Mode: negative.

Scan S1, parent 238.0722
194.083 100 C10H12NO3- (CO2 lost)
238.072 67 C11H12NO5- precursor
96.960 9
Call: C11H12NO5-; most likely C11H13NO5 as [M-H]-. No structure assigned.

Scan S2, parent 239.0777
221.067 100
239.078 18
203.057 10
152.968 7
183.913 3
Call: Not annotated.

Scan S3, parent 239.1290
195.139 100 C12H19O2- (CO2 lost)
154.064 36 C8H10O3-•
183.913 17
59.013 12 C2H3O2-
167.145 10 C11H19O- (C2O3 lost)
139.040 7 C7H7O3-
181.896 5
101.061 5 C5H9O2-
111.081 4
Call: C13H19O4-; most likely C13H20O4 as [M-H]-. No structure assigned.
Structure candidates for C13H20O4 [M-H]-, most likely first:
CC(C)CC(=O)C1=C(O)C(CC(C)C)OC1=O: 7%
CC(C)(C)C(=O)C1(O)OC(=O)C=C1C(C)(C)C (in silico): 7%
other: 86%

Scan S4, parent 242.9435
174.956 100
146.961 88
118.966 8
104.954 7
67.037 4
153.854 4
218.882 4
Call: Not annotated.

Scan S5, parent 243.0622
153.031 100 C6H5N2O3- (C3H6O3 lost)
110.025 13 C5H4NO2-
243.062 10 C9H11N2O6- precursor
183.041 10 C7H7N2O4- (C2H4O2 lost)
140.035 9 C6H6NO3-
Call: [M-H]- of Pseudouridine (C9H12N2O6); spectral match. OCC1OC(c2cnc(O)nc2O)C(O)C1O. Compound class: Nucleoside and nucleotide analogues.

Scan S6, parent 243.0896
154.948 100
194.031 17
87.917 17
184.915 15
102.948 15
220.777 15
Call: No annotation.

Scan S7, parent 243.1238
243.124 100 C12H19O5- precursor
225.113 93 C12H17O4- (H2O lost)
207.103 39 C12H15O3- (2 H2O lost)
99.009 24 C4H3O3- from *C(=O)CCC(=O)O
181.123 17 C11H17O2- (CH2O3 lost)
199.133 13 C11H19O3- (CO2 lost)
71.050 6 C4H7O-
125.097 4 C8H13O-
57.034 4
163.113 4 C11H15O- (CH4O4 lost)
61.988 4
69.914 3
Call: [M-H]-, C12H20O5, O=C(O)CCCCCCCC(=O)CCC(=O)O, 4-Oxododecanedioic acid [level 2]. (Organic acids and derivatives > Keto acids and derivatives).

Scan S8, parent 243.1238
243.123 100 C12H19O5- precursor
225.113 67 C12H17O4- (H2O lost)
59.013 29 C2H3O2-
183.103 27 C10H15O3- (C2H4O2 lost)
113.024 21 C5H5O3-
199.134 21 C11H19O3- (CO2 lost)
171.103 14 C9H15O3- (C3H4O2 lost)
146.961 11
69.034 10 C4H5O-
207.102 8 C12H15O3- (2 H2O lost)
111.081 8 C7H11O-
174.955 5
181.122 5 C11H17O2- (CH2O3 lost)
71.013 4 C3H3O2-
163.113 4 C11H15O- (CH4O4 lost)
99.992 3
193.967 3
101.884 3
185.938 3
Call: Composition C12H19O5-; not identified further.

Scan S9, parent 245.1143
128.035 100 C5H6NO3-
116.072 84 C5H10NO2-
245.115 10 C10H17N2O5- precursor
227.104 9 C10H15N2O4- (H2O lost)
183.114 7 C9H15N2O2- (CH2O3 lost)
209.094 4 C10H13N2O3- (2 H2O lost)
Call: Composition C10H17N2O5-; not identified further. Class: Carboxylic acids and derivatives.

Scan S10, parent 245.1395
185.118 100 C10H17O3- (C2H4O2 lost)
245.139 45 C12H21O5- precursor
59.013 40 C2H3O2-
183.139 32 C11H19O2- (CH2O3 lost)
227.129 10 C12H19O4- (H2O lost)
165.092 4
Call: Composition C12H21O5-; not identified further. Class: Hydroxy acids and derivatives.

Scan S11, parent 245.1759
59.013 100 C2H3O2-
245.176 20 C13H25O4- precursor
185.155 19 C11H21O2- (C2H4O2 lost)
127.112 5 C8H15O-
60.033 4
58.925 4
203.917 4
Call: Composition C13H25O4-; not identified further.

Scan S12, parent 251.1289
207.139 100 C13H19O2- (CO2 lost)
251.128 37 C14H19O4- precursor
59.013 20 C2H3O2-
189.128 18 C13H17O- (CH2O3 lost)
69.937 16
Call: C14H19O4-; most likely C14H20O4 as [M-H]-. No structure assigned.

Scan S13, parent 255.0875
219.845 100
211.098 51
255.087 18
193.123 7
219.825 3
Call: Unassigned.

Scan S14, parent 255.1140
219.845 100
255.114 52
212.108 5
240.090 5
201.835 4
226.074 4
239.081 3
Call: No annotation.

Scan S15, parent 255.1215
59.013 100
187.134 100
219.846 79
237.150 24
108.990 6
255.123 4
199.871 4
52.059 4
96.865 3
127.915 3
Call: Unknown.

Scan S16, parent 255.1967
255.197 100 C15H27O3- precursor
237.186 55 C15H25O2- (H2O lost)
219.846 24
195.175 24 C13H23O- (C2H4O2 lost)
211.206 24 C14H27O- (CO2 lost)
83.050 6 C5H7O-
211.169 5 C13H23O2- (C2H4O lost)
213.073 5
73.890 5
98.010 5
Call: Composition C15H27O3-; not identified further.

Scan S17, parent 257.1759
59.013 100 C2H3O2-
257.176 49 C14H25O4- precursor
210.950 15
221.842 6
Call: Composition C14H25O4-; not identified further.

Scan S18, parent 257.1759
257.176 100 C14H25O4- precursor
239.165 68 C14H23O3- (H2O lost)
195.175 46 C13H23O- (CH2O3 lost)
59.013 42 C2H3O2-
240.168 24
196.178 16
221.842 13
210.950 6
219.845 5
146.938 5
69.951 4
102.949 4
Call: C14H25O4-; most likely C14H26O4 as [M-H]-. No structure assigned. Class: Fatty Acyls.
